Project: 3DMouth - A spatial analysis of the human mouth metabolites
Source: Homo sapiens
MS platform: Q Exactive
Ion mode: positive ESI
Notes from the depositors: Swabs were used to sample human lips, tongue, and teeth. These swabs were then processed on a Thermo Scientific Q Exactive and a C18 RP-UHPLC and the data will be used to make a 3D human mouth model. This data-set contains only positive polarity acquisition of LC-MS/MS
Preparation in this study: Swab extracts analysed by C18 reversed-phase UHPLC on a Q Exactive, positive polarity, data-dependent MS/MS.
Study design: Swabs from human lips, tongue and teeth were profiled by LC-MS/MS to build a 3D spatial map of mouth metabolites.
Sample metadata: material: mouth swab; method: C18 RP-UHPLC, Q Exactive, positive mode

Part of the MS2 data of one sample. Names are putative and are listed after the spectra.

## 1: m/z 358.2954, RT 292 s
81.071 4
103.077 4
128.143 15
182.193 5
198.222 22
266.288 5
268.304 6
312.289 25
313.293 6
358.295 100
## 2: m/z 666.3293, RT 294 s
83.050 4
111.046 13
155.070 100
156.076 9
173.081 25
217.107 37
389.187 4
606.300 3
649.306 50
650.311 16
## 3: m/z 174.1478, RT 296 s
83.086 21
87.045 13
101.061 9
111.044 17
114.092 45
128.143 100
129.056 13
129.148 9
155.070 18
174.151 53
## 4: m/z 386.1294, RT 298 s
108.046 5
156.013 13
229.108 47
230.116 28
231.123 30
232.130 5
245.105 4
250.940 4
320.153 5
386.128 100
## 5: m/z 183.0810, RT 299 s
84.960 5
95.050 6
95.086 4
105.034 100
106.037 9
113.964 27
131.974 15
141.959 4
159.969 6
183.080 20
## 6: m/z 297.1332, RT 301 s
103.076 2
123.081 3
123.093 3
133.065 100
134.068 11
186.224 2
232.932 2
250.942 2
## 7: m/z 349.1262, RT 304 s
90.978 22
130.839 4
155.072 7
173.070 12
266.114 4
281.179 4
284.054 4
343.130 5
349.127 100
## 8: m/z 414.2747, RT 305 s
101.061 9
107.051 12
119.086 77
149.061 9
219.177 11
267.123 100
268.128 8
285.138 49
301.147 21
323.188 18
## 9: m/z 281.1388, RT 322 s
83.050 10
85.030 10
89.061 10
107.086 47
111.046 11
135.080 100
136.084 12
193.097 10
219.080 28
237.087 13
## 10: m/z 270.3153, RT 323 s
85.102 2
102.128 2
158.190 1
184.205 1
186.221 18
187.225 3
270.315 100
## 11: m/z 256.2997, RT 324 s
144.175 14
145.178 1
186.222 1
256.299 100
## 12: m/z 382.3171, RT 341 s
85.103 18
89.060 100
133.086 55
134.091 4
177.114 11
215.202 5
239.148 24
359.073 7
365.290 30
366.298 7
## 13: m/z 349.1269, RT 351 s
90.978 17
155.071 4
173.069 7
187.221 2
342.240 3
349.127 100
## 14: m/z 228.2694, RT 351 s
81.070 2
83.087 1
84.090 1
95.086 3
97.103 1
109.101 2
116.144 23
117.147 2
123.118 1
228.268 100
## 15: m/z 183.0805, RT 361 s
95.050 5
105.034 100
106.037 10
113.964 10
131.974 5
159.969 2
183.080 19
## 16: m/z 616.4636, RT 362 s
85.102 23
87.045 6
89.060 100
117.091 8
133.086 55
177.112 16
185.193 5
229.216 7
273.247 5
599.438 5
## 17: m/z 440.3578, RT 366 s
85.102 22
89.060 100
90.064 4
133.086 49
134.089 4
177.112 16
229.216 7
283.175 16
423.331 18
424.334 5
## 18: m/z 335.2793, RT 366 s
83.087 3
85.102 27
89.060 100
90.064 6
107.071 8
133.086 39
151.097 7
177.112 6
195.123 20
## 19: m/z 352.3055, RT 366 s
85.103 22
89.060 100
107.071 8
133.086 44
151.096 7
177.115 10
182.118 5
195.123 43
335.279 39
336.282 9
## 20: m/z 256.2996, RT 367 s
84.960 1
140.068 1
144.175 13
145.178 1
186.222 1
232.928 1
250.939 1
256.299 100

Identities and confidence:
1 (358.2954): Fragments: 312.289 C19H38NO2+, 198.222 C13H28N+. Ion formula C20H40NO4+; adduct and structure open. Class: Carboxylic acids and derivatives.
2 (666.3293): C30H52NO15+; most likely C30H48O15 as [M+NH4]+. No structure assigned. Class: Carboxylic acids and derivatives.
Chance of each structure for C30H48O15 [M+NH4]+: O=C1CCCCC(=O)OCCOCCOC(=O)CCCCC(=O)OCCOCCOC(=O)CCCCC(=O)OCCOCCO1 (in silico) (21%) | not listed (79%)
3 (174.1478): C9H20NO2+; most likely C9H19NO2 as [M+H]+. No structure assigned. Class: Carboxylic acids and derivatives.
Chance of each structure for C9H19NO2 [M+H]+: 2-(dimethylamino)heptanoic acid, CCCCCC(C(=O)O)N(C)C (5%) | 2-Aminononanoic acid, CCCCCCCC(N)C(=O)O (5%) | 2-(ethylamino)heptanoic acid, CCCCCC(NCC)C(=O)O (3%) | not listed (87%)
4 (386.1294): C18H20N5O3S+; most likely C18H19N5O3S as [M+H]+. No structure assigned. Class: Benzene and substituted derivatives.
Chance of each structure for C18H19N5O3S [M+H]+: Nc1ccc(S(=O)(=O)Nc2nc3ccccc3nc2N2CCOCC2)cc1 (11%) | not listed (89%)
5 (183.0810): Best structure, with high confidence: Benzophenone, O=C(c1ccccc1)c1ccccc1 (C13H10O, [M+H]+). Class: Benzene and substituted derivatives.
Chance of each structure for C13H10O [M+H]+: Benzophenone, O=C(c1ccccc1)c1ccccc1 (94%) | not listed (6%)
6 (297.1332): C15H21O6+; most likely C15H20O6 as [M+H]+. No structure assigned.
7 (349.1262): No annotation.
8 (414.2747): No annotation.
9 (281.1388): Ion formula C15H21O5+; adduct and structure open.
Chance of each structure for C15H22O6 [M+H-H2O]+: Cc1ccc(C2OC(CO)C(O)C(C(O)CO)O2)cc1C (9%) | Cc1ccc(C2OCC(O)C(C(O)C(O)CO)O2)c(C)c1 (5%) | not listed (86%)
10 (270.3153): Ion formula C18H40N+; adduct and structure open. Class: Organonitrogen compounds.
11 (256.2997): Ion formula C17H38N+; adduct and structure open. Class: Organonitrogen compounds.
12 (382.3171): C19H44NO6+; most likely C19H40O6 as [M+NH4]+. No structure assigned. Class: Organooxygen compounds.
Chance of each structure for C19H40O6 [M+NH4]+: 3,6,9,12,15-Pentaoxatetracosan-1-ol, CCCCCCCCCOCCOCCOCCOCCOCCO (30%) | CC(C)CCCCCCOCCOCCOCCOCCOCCO (5%) | CCCCCC(C)CCOCCOCCOCCOCCOCCO (3%) | not listed (62%)
13 (349.1269): No confident match or formula.
14 (228.2694): Main product ions: 116.144 C7H18N+, 97.103 C7H13+, 83.087 C6H11+. Ion formula C15H34N+; adduct and structure open. Class: Organonitrogen compounds.
15 (183.0805): Best structure, with high confidence: Benzophenone, O=C(c1ccccc1)c1ccccc1 (C13H10O, [M+H]+). Class: Benzene and substituted derivatives.
Chance of each structure for C13H10O [M+H]+: Benzophenone, O=C(c1ccccc1)c1ccccc1 (94%) | not listed (6%)
16 (616.4636): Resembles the [M+NH4]+ spectrum of Polidocanol (CCCCCCCCCCCCOCCOCCOCCOCCOCCOCCOCCOCCOCCO, m/z 600.4681); the precursor differs by +O. (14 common, 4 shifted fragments) That gives C30H62O11 ([M+NH4]+). Suggests an extra oxygen (hydroxylated or oxidized form). The link is tentative.
17 (440.3578): C22H50NO7+; most likely C22H46O7 as [M+NH4]+. No structure assigned. Class: Organooxygen compounds.
Chance of each structure for C22H46O7 [M+NH4]+: CCCCCCCCCCOCCOCCOCCOCCOCCOCCO (45%) | CC(C)CCCCCCCOCCOCCOCCOCCOCCOCCO (6%) | not listed (49%)
18 (335.2793): C18H39O5+; most likely C18H38O5 as [M+H]+. No structure assigned. Class: Organooxygen compounds.
Chance of each structure for C18H38O5 [M+H]+: 2-[2-[2-(2-decoxyethoxy)ethoxy]ethoxy]ethanol, CCCCCCCCCCOCCOCCOCCOCCO (30%) | 2-[2-[2-[2-(3-methylnonoxy)ethoxy]ethoxy]ethoxy]ethanol, CCCCCCC(C)CCOCCOCCOCCOCCO (7%) | 2-[2-[2-[2-(8-methylnonoxy)ethoxy]ethoxy]ethoxy]ethanol, CC(C)CCCCCCCOCCOCCOCCOCCO (6%) | 2-[2-[2-[2-(7-methylnonoxy)ethoxy]ethoxy]ethoxy]ethanol, CCC(C)CCCCCCOCCOCCOCCOCCO (3%) | not listed (54%)
19 (352.3055): C18H42NO5+; most likely C18H38O5 as [M+NH4]+. No structure assigned. Class: Organooxygen compounds.
Chance of each structure for C18H38O5 [M+NH4]+: 2-[2-[2-(2-decoxyethoxy)ethoxy]ethoxy]ethanol, CCCCCCCCCCOCCOCCOCCOCCO (37%) | 2-[2-[2-[2-(8-methylnonoxy)ethoxy]ethoxy]ethoxy]ethanol, CC(C)CCCCCCCOCCOCCOCCOCCO (5%) | not listed (58%)
20 (256.2996): Ion formula C17H38N+; adduct and structure open. Class: Organonitrogen compounds.
